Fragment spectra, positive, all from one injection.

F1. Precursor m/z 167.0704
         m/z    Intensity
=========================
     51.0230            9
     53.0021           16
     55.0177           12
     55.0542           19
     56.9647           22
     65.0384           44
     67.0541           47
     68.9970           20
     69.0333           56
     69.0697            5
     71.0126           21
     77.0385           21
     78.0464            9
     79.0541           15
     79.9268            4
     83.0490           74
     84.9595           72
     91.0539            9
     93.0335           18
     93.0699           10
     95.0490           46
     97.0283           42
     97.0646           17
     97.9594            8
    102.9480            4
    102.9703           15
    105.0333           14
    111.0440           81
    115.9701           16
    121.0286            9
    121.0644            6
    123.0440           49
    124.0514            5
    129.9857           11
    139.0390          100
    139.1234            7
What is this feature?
C9H11O3+; most likely C9H10O3 as [M+H]+. No structure assigned. (p = 0.91). Observed at 2.4 min.
Peak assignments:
- 139.0390 C7H7O3+ loss of C2H4
- 123.0440 C7H7O2+ loss of C2H4O
- 121.0644 C8H9O+ loss of CH2O2
- 121.0286 C7H5O2+ loss of C2H6O
- 111.0440 C6H7O2+ loss of C3H4O
- 105.0333 C7H5O+ loss of C2H6O2
- 97.0646 C6H9O+ loss of C3H2O2
- 97.0283 C5H5O2+ loss of C4H6O
- 95.0490 C6H7O+ loss of C3H4O2
- 93.0699 C7H9+ loss of C2H2O3
- 93.0335 C6H5O+ loss of C3H6O2
- 91.0539 C7H7+ loss of C2H4O3
- 83.0490 C5H7O+ loss of C4H4O2
- 79.0541 C6H7+ loss of C3H4O3
- 77.0385 C6H5+ loss of C3H6O3
- 71.0126 C3H3O2+ loss of C6H8O
- 69.0697 C5H9+ loss of C4H2O3
- 69.0333 C4H5O+ loss of C5H6O2
- 68.9970 C3HO2+ loss of C6H10O
- 67.0541 C5H7+
- 65.0384 C5H5+
- 55.0542 C4H7+
- 55.0177 C3H3O+
- 53.0021 C3HO+
- 51.0230 C4H3+

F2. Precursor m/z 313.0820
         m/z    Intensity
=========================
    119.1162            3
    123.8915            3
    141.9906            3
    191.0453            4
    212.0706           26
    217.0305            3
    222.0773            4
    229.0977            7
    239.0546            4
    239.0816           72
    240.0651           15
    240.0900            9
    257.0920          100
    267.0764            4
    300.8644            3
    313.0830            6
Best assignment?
C16H13N2O5+; most likely C16H12N2O5 as [M+H]+. No structure assigned. (p = 0.93). Observed at 2.7 min.
Peak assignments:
- 313.0830 C16H13N2O5+ (precursor)
- 257.0920 C14H13N2O3+ loss of C2O2
- 240.0651 C14H10NO3+ loss of C2H3NO2
- 239.0816 C14H11N2O2+ loss of C2H2O3
- 229.0977 C13H13N2O2+ loss of C3O3
- 212.0706 C13H10NO2+

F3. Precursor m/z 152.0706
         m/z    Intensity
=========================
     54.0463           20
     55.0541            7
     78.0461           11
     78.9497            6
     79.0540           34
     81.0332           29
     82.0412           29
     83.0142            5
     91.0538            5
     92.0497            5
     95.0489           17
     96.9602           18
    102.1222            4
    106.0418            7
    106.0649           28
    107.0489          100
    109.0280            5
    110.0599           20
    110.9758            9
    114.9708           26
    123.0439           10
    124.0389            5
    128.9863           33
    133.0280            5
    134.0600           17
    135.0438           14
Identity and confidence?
Ion formula C8H10NO2+; adduct and structure open. (p = 1.00). Observed at 2.4 min.
Candidates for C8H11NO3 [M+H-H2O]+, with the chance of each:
- Norepinephrine, NCC(O)c1ccc(O)c(O)c1, p=20%
- other, p=80%
Peak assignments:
- 135.0438 C8H7O2+ loss of NH3
- 134.0600 C8H8NO+ loss of H2O
- 124.0389 C6H6NO2+ loss of C2H4
- 123.0439 C7H7O2+ loss of CH3N
- 110.0599 C6H8NO+ loss of C2H2O
- 109.0280 C6H5O2+ loss of C2H5N
- 107.0489 C7H7O+ loss of CH3NO
- 106.0649 C7H8N+ loss of CH2O2
- 95.0489 C6H7O+ loss of C2H3NO
- 92.0497 C6H6N+ loss of C2H4O2
- 91.0538 C7H7+ loss of CH3NO2
- 81.0332 C5H5O+ loss of C3H5NO
- 79.0540 C6H7+ loss of C2H3NO2
- 78.0461 C6H6+•
- 55.0541 C4H7+ loss of C4H3NO2

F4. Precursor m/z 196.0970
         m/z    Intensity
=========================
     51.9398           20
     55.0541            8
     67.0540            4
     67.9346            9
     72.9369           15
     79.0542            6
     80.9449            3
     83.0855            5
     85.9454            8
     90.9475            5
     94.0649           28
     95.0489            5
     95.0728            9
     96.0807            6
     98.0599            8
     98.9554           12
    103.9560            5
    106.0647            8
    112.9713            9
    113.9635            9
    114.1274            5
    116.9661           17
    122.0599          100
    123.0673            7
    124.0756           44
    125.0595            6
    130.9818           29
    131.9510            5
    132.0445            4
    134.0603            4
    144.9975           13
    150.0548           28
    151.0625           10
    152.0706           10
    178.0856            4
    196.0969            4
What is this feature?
Ion formula C10H14NO3+; adduct and structure open. (p = 0.99). Observed at 2.6 min.
Candidates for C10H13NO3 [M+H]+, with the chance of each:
- 1-ethoxy-6-methyl-1,3-dihydrofuro[3,4-c]pyridin-7-ol, CCOC1OCc2cnc(C)c(O)c21, p=10%
- other, p=90%
Peak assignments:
- 196.0969 C10H14NO3+ (precursor)
- 178.0856 C10H12NO2+ loss of H2O
- 152.0706 C8H10NO2+ loss of C2H4O
- 150.0548 C8H8NO2+ loss of C2H6O
- 125.0595 C7H9O2+ loss of C3H5NO
- 124.0756 C7H10NO+ loss of C3H4O2
- 122.0599 C7H8NO+ loss of C3H6O2
- 106.0647 C7H8N+ loss of C3H6O3
- 98.0599 C5H8NO+ loss of C5H6O2
- 96.0807 C6H10N+
- 95.0489 C6H7O+
- 94.0649 C6H8N+
- 83.0855 C6H11+
- 79.0542 C6H7+
- 55.0541 C4H7+

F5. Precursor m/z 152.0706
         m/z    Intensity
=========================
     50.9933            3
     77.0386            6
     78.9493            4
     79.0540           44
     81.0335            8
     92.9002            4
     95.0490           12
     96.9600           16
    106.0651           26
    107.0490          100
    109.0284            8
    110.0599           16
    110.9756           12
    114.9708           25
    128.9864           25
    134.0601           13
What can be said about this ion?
Ion formula C8H10NO2+; adduct and structure open. (p = 1.00). Observed at 2.4 min.
Peak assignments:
- 134.0601 C8H8NO+ loss of H2O
- 110.0599 C6H8NO+ loss of C2H2O
- 109.0284 C6H5O2+ loss of C2H5N
- 107.0490 C7H7O+ loss of CH3NO
- 106.0651 C7H8N+ loss of CH2O2
- 95.0490 C6H7O+ loss of C2H3NO
- 81.0335 C5H5O+ loss of C3H5NO
- 79.0540 C6H7+ loss of C2H3NO2
- 77.0386 C6H5+ loss of C2H5NO2

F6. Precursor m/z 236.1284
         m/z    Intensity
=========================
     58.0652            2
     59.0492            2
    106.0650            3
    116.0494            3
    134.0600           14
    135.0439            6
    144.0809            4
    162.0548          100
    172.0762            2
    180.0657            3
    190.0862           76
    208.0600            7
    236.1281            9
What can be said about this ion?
Ion formula C13H18NO3+; adduct and structure open. (p = 0.98). Observed at 3.1 min.
Peak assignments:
- 236.1281 C13H18NO3+ (precursor)
- 190.0862 C11H12NO2+ loss of C2H6O
- 162.0548 C9H8NO2+ loss of C4H10O
- 144.0809 C10H10N+ loss of C3H8O3
- 135.0439 C8H7O2+
- 134.0600 C8H8NO+

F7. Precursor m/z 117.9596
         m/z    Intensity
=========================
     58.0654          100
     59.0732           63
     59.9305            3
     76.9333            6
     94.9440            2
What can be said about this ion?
Unassigned. Observed at 2.6 min.

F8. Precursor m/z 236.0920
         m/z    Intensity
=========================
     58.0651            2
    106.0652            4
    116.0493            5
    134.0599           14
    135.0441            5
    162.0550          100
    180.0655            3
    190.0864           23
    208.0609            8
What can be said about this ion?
C12H14NO4+; most likely C12H13NO4 as [M+H]+. No structure assigned. (p = 0.85). Observed at 3.1 min.
Peak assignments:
- 208.0609 C10H10NO4+ loss of C2H4
- 190.0864 C11H12NO2+ loss of CH2O2
- 162.0550 C9H8NO2+ loss of C3H6O2
- 135.0441 C8H7O2+
- 134.0599 C8H8NO+
- 116.0493 C8H6N+
- 106.0652 C7H8N+

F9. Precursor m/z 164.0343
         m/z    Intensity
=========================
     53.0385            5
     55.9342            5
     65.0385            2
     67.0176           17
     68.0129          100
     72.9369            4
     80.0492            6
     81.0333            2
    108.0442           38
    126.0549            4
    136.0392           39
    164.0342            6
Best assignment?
Ion formula C8H6NO3+; adduct and structure open. (p = 1.00). Observed at 3.1 min.
Peak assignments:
- 164.0342 C8H6NO3+ (precursor)
- 136.0392 C7H6NO2+ loss of CO
- 108.0442 C6H6NO+ loss of C2O2
- 80.0492 C5H6N+ loss of C3O3
- 68.0129 C3H2NO+ loss of C5H4O2
- 67.0176 C4H3O+ loss of C4H3NO2

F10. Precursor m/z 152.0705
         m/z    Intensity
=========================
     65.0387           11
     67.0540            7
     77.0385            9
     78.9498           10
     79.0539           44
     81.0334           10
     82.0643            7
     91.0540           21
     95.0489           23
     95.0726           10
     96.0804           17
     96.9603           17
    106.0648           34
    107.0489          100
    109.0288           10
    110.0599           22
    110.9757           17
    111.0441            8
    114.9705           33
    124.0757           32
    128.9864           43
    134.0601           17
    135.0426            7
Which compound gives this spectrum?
Ion formula C8H10NO2+; adduct and structure open. (p = 1.00). Observed at 2.7 min.
Peak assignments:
- 134.0601 C8H8NO+ loss of H2O
- 124.0757 C7H10NO+ loss of CO
- 111.0441 C6H7O2+ loss of C2H3N
- 110.0599 C6H8NO+ loss of C2H2O
- 109.0288 C6H5O2+ loss of C2H5N
- 107.0489 C7H7O+ loss of CH3NO
- 106.0648 C7H8N+ loss of CH2O2
- 96.0804 C6H10N+ loss of C2O2
- 95.0489 C6H7O+ loss of C2H3NO
- 91.0540 C7H7+ loss of CH3NO2
- 82.0643 C5H8N+ loss of C3H2O2
- 81.0334 C5H5O+ loss of C3H5NO
- 79.0539 C6H7+ loss of C2H3NO2
- 77.0385 C6H5+ loss of C2H5NO2
- 67.0540 C5H7+ loss of C3H3NO2
- 65.0387 C5H5+ loss of C3H5NO2

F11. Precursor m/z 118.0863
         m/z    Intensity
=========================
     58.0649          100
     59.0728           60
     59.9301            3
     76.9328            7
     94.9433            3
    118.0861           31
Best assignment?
Ion formula C5H12NO2+; adduct and structure open. (p = 1.00). Observed at 2.4 min.
Peak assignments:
- 118.0861 C5H12NO2+ (precursor)
- 58.0649 C3H8N+ loss of C2H4O2

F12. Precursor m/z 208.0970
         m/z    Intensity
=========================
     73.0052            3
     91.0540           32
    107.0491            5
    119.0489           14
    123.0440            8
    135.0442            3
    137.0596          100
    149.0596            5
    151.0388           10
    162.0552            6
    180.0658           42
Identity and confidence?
Ion formula C11H14NO3+; adduct and structure open. (p = 1.00). Observed at 2.7 min.
Peak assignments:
- 180.0658 C9H10NO3+ loss of C2H4
- 162.0552 C9H8NO2+ loss of C2H6O
- 151.0388 C8H7O3+ loss of C3H7N
- 149.0596 C9H9O2+ loss of C2H5NO
- 137.0596 C8H9O2+ loss of C3H5NO
- 123.0440 C7H7O2+ loss of C4H7NO
- 119.0489 C8H7O+ loss of C3H7NO2
- 107.0491 C7H7O+
- 91.0540 C7H7+

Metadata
Species: Piper
Mass spectrometer: Orbitrap ID-X
Preparation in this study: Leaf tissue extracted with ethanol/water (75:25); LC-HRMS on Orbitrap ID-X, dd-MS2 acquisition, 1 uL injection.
Extract: ethanol/water 75:25
Method: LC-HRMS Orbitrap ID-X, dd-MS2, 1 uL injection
Material: leaf
Dataset: Piper Plants LC-HRMS Screening
Repository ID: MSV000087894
